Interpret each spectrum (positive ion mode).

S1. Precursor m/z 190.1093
strong (>30%): 67.0295 [C3H3N2+] 149.0825 [C7H9N4+ (loss of C2H3N)]
medium (5-30%): 80.0498 [C5H6N+] 85.0398 107.0606 [C6H7N2+ (loss of C3H5N3)] 108.0557 [C5H6N3+ (loss of C4H6N2)] 124.0873 [C6H10N3+ (loss of C3H2N2)] 148.0874 [C8H10N3+ (loss of CH2N2)] 150.0858 190.1094 [C9H12N5+ precursor]
Best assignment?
Composition C9H12N5+; not identified further. Eluted at 8.1 min.

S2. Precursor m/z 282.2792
strong (>30%): 69.0703 [C5H9+] 83.0858 [C6H11+] 97.1013 [C7H13+] 240.2688 [C16H34N+ (loss of C2H2O)] 282.2794 [C18H36NO+ precursor]
medium (5-30%): 55.0548 [C4H7+] 57.0704 [C4H9+] 60.0449 [C2H6NO+] 71.0859 [C5H11+] 85.1014 [C6H13+] 111.1170 [C8H15+] 125.1328 [C9H17+] 227.1184
weak (<5%): 91.8892 95.0855 [C7H11+] 124.9831 138.1675 138.9373 139.1487 [C10H19+] 146.9147 212.0657 241.2710
Best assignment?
Composition C18H36NO+; not identified further. Eluted at 8.2 min.
Possible structures (probability): 0.44 N-[(E)-hexadec-2-enyl]acetamide, CCCCCCCCCCCCCC=CCNC(C)=O as [M+H]+ | 0.08 N-[(2S,3R)-3-hydroxyhexadecan-2-yl]acetamide, CCCCCCCCCCCCCC(O)C(C)NC(C)=O as [M+H-H2O]+ | 0.48 something else

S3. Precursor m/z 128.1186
strong (>30%): 70.0655 [C4H8N+ (loss of C2H6N2)] 85.0762 [C4H9N2+ (loss of C2H5N)] 128.1186 [C6H14N3+ precursor]
medium (5-30%): 58.0657 [C3H8N+ (loss of C3H6N2)] 59.0609 [C2H7N2+ (loss of C4H7N)] 71.0688 84.0558 [C3H6N3+ (loss of C3H8)] 86.0602 88.0758 100.0870 [C4H10N3+ (loss of C2H4)] 111.0555 111.0919 [C6H11N2+ (loss of NH3)] 112.0759
weak (<5%): 60.0449 60.0561 71.0495 72.0811 84.0809 86.0713 86.0795 87.0918 109.0763 110.0714 112.9670
Best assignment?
Composition C6H14N3+; not identified further. Eluted at 8.3 min.

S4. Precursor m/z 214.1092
strong (>30%): 132.0561 [C7H6N3+ (loss of C4H6N2)] 173.0827 [C9H9N4+ (loss of C2H3N)] 174.0906 [C9H10N4+•] 214.1091 [C11H12N5+ precursor]
medium (5-30%): 81.0449 [C4H5N2+] 91.0291 [C5H3N2+] 92.0370 95.0605 [C5H7N2+] 97.0762 [C5H9N2+] 105.0449 [C6H5N2+] 107.0605 [C6H7N2+] 122.0717 [C6H8N3+ (loss of C5H4N2)] 133.0512 [C6H5N4+ (loss of C5H7N)] 133.0638 [C7H7N3+•] 134.0716 [C7H8N3+ (loss of C4H4N2)] 135.0795 136.0873 [C7H10N3+ (loss of C4H2N2)] 146.0716 [C8H8N3+ (loss of C3H4N2)] 147.0669 [C7H7N4+ (loss of C4H5N)] 150.1030 172.0750 175.0985 [C9H11N4+ (loss of C2HN)] 187.0984 [C10H11N4+ (loss of HCN)] 188.1061 [C10H12N4+•] 200.0936 [C10H10N5+ (loss of CH2)]
weak (<5%): 60.0449 88.0758 93.0448 [C5H5N2+] 95.0854 121.0762 [C7H9N2+ (loss of C4H3N3)] 149.0824 [C7H9N4+ (loss of C4H3N)] 155.1836 175.0861 176.9368 187.0849 208.1720
What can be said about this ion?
Composition C11H12N5+; not identified further. Eluted at 8.0 min.

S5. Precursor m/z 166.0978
strong (>30%): 124.0873 [C6H10N3+ (loss of C2H2O)] 125.0825 166.0977 [C8H12N3O+ precursor]
medium (5-30%): 83.0606 [C4H7N2+ (loss of C4H5NO)] 107.0606 [C6H7N2+ (loss of C2H5NO)] 125.0714 [C6H9N2O+ (loss of C2H3N)] 148.0873 [C8H10N3+ (loss of H2O)]
weak (<5%): 59.0609 [C2H7N2+] 107.0493 109.0762 [C6H9N2+ (loss of C2H3NO)] 122.0716 [C6H8N3+ (loss of C2H4O)]
Which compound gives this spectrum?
C8H12N3O+; most likely C8H11N3O as [M+H]+. No structure assigned. Eluted at 8.2 min.
Possible structures for C8H11N3O [M+H]+ (probability): 0.09 N-(2,5-dimethylpyrimidin-4-yl)acetamide, CC(=O)Nc1nc(C)ncc1C (in silico) | 0.04 CC(=O)Nc1cnc(C)nc1C (in silico) | 0.04 CC(=O)Nc1nc(C)cnc1C (in silico) | 0.83 something else
